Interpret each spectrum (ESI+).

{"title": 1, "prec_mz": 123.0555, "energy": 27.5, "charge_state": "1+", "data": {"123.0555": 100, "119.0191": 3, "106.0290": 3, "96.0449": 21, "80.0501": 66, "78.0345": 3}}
Neutral formula C6H6N2O ([M+H]+); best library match Nicotinamide, SMILES NC(=O)c1cccnc1. Ambiguous: Isonicotinamide (NC(=O)c1ccncc1) fits too. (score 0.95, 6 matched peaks).

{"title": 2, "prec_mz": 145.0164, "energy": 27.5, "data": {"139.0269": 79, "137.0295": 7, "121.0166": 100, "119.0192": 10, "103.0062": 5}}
Unassigned.

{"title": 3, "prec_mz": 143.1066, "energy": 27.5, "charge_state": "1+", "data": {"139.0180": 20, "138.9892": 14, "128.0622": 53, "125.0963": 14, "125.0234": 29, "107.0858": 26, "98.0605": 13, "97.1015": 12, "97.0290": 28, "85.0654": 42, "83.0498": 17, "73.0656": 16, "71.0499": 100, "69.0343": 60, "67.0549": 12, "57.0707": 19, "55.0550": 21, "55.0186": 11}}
Main product ions: 107.0858 C8H11+, 85.0654 C5H9O+, 71.0499 C4H7O+, 69.0343 C4H5O+, 57.0707 C4H9+, 55.0550 C4H7+. The ion is C8H15O2+. (p = 0.99).

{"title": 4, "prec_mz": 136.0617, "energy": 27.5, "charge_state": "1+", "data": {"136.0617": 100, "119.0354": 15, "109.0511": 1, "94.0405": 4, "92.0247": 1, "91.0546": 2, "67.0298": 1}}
The ion is C5H6N5+. Likely class: Imidazopyrimidines. (p = 1.00).

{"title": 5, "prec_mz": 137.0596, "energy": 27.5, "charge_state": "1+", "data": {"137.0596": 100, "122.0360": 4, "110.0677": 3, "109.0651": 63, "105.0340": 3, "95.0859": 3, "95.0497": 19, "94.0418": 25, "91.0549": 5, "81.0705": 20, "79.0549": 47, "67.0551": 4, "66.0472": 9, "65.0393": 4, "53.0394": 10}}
Main product ions: 109.0651 C7H9O+, 81.0705 C6H9+, 79.0549 C6H7+. The ion is C8H9O2+. (p = 1.00).

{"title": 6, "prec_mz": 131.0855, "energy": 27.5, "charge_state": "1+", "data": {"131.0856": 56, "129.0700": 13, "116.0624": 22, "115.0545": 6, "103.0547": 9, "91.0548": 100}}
The ion is C10H11+. (p = 1.00).

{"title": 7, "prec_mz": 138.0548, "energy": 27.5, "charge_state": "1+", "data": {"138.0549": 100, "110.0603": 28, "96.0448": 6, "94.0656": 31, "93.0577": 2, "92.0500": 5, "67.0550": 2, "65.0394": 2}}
The ion is C7H8NO2+. (p = 1.00).

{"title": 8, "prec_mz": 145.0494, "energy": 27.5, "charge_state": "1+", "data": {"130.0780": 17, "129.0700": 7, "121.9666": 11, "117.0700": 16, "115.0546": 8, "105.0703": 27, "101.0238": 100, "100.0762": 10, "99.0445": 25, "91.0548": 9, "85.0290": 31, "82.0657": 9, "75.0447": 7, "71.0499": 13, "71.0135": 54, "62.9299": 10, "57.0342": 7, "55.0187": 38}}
The ion is C6H9O4+. (p = 1.00).

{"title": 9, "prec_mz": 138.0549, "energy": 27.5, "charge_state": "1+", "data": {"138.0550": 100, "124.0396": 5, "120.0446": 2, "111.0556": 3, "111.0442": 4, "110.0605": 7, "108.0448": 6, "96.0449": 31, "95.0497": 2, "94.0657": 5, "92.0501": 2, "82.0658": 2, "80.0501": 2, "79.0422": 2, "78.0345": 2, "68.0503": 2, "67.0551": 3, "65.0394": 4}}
Peaks explained: 110.0605 C6H8NO+, 96.0449 C5H6NO+. The ion is C7H8NO2+. (p = 1.00).

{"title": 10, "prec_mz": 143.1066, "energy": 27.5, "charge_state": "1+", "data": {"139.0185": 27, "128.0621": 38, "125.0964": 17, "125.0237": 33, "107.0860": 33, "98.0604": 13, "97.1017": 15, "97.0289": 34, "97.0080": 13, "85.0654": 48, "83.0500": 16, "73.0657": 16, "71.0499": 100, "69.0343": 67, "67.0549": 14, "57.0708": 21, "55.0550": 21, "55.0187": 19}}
The ion is C8H15O2+. (p = 0.99).

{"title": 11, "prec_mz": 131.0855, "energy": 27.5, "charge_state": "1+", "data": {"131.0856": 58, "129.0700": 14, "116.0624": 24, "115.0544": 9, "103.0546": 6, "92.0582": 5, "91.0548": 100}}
The ion is C10H11+. Likely class: Benzene and substituted derivatives. (p = 1.00).

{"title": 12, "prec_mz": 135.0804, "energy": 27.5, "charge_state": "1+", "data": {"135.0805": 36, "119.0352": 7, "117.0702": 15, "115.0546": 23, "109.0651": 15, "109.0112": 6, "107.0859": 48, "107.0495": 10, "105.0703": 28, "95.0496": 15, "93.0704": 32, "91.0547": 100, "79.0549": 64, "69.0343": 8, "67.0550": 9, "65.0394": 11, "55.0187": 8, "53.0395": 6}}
The ion is C9H11O+. (p = 1.00).

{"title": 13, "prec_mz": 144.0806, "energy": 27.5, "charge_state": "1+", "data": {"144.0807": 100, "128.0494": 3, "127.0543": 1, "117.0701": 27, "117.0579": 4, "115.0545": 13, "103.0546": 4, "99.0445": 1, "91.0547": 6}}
Main product ions: 117.0701 C9H9+, 115.0545 C9H7+, 91.0547 C7H7+. The ion is C10H10N+. (p = 1.00).

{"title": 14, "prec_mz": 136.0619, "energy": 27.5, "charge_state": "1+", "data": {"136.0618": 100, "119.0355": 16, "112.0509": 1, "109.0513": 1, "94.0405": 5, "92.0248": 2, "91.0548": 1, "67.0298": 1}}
The ion is C5H6N5+. Likely class: Imidazopyrimidines. (p = 1.00).

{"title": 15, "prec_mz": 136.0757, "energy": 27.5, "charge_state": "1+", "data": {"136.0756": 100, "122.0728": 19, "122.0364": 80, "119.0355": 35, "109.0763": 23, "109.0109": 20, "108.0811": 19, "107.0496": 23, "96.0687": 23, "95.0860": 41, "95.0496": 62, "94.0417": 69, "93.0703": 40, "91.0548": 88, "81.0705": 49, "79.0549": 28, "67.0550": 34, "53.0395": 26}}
The ion is C8H10NO+. (p = 1.00).

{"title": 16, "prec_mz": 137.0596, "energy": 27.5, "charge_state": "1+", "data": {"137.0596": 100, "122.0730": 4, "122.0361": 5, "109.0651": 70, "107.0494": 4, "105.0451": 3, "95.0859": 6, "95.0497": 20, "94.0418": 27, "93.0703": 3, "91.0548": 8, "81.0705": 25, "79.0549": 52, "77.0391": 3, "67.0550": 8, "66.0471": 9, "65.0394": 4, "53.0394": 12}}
The ion is C8H9O2+. (p = 1.00).

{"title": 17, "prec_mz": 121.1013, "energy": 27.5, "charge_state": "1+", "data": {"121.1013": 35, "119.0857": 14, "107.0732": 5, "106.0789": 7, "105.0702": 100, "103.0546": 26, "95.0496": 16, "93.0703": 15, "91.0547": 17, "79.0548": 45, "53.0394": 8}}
The ion is C9H13+. (p = 1.00).

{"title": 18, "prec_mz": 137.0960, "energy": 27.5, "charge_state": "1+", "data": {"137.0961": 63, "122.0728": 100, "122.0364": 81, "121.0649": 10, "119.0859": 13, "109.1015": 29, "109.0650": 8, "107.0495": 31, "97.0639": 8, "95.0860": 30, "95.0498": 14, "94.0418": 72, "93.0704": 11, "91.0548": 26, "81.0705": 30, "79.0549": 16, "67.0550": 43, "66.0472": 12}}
Fragment formulas: 107.0495 C7H7O+, 95.0860 C7H11+, 81.0705 C6H9+, 67.0550 C5H7+. C9H13O+; most likely C9H12O as [M+H]+. No structure assigned. (p = 0.96).
Structure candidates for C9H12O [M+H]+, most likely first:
Mesitol, Cc1cc(C)c(O)c(C)c1 (40%)
2,4,4-trimethylcyclohexa-2,5-dien-1-one, CC1=CC(C)(C)C=CC1=O (20%)
2,3,6-Trimethylphenol, Cc1ccc(C)c(O)c1C (6%)
3,4,5-trimethylphenol, Cc1cc(O)cc(C)c1C (5%)
2,3,5-trimethylphenol, Cc1cc(C)c(C)c(O)c1 (4%)
none of these (25%)

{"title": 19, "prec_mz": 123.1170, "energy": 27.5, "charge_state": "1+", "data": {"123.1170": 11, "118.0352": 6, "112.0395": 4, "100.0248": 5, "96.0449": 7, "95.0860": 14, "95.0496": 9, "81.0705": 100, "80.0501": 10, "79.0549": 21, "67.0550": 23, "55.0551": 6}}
The ion is C9H15+. (p = 1.00).

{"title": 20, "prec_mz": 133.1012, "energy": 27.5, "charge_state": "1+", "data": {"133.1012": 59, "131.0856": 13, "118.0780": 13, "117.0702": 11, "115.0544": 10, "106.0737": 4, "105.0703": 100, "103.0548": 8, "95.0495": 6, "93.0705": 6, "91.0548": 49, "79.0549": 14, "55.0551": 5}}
The ion is C10H13+. Likely class: Benzene and substituted derivatives. (p = 1.00).

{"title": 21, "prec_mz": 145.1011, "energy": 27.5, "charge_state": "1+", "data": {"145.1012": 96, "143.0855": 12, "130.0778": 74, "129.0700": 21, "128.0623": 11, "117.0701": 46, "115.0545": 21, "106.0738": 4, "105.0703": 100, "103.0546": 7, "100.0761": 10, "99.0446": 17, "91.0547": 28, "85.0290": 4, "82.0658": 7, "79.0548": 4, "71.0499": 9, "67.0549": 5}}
The ion is C11H13+. (p = 0.99).

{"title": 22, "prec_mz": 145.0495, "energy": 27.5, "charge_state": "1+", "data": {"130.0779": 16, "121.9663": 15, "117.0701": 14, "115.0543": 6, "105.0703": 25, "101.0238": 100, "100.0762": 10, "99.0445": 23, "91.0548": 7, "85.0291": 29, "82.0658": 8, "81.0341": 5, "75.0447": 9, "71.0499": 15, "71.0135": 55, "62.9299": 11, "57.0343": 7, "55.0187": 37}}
The ion is C6H9O4+. (p = 1.00).

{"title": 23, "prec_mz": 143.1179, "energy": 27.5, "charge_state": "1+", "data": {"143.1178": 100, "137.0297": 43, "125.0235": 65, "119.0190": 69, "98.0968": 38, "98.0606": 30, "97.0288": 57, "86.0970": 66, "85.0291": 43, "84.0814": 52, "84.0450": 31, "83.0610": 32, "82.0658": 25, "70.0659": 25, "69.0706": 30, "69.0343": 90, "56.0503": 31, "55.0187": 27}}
Assigned ions: 98.0968 C6H12N+, 86.0970 C5H12N+, 84.0814 C5H10N+, 83.0610 C4H7N2+, 69.0343 C4H5O+, 56.0503 C3H6N+. The ion is C7H15N2O+. (p = 0.91).
Structure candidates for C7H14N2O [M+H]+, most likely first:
N-methyl-N-[(E)-3-methylbutylideneamino]formamide, CC(C)CC=NN(C)C=O (19%)
none of these (81%)

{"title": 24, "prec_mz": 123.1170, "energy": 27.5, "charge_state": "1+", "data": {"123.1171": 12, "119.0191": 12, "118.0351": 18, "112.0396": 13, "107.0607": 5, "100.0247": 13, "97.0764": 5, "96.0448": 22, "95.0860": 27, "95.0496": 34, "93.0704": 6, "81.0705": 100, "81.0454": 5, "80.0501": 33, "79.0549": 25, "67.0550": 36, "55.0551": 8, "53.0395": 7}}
Peaks explained: 95.0860 C7H11+, 81.0705 C6H9+, 79.0549 C6H7+, 67.0550 C5H7+, 55.0551 C4H7+, 53.0395 C4H5+. The ion is C9H15+. (p = 1.00).

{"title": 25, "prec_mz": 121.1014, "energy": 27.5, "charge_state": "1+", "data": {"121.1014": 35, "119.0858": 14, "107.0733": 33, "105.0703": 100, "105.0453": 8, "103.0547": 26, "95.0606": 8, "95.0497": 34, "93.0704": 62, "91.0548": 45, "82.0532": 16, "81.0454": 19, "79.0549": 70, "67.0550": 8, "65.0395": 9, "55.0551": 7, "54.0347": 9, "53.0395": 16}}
The ion is C9H13+. (p = 0.96).

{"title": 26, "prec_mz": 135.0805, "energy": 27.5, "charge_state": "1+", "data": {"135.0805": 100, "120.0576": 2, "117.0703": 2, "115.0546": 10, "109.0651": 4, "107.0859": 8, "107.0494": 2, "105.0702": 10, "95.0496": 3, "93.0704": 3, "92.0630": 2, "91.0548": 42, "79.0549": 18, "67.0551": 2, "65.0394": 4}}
The ion is C9H11O+. (p = 1.00).

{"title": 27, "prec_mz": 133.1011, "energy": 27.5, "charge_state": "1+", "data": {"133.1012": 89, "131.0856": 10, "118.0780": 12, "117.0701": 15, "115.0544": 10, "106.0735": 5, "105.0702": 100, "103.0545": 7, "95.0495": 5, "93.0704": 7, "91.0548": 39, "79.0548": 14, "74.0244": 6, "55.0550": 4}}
The ion is C10H13+. Likely class: Benzene and substituted derivatives. (p = 1.00).

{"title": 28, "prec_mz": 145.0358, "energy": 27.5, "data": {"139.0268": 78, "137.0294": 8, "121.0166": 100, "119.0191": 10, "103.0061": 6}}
No confident match or formula.

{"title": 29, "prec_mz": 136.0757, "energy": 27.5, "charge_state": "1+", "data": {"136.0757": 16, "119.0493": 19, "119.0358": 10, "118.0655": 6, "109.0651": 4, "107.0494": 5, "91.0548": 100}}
The ion is C8H10NO+. (p = 1.00).

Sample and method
Species named by the depositors: Sesbania cannabina
Acquired on: Q Exactive
Data set: Reference metabolome of Sesbania cannabina, several tissues, redundant spectra removed
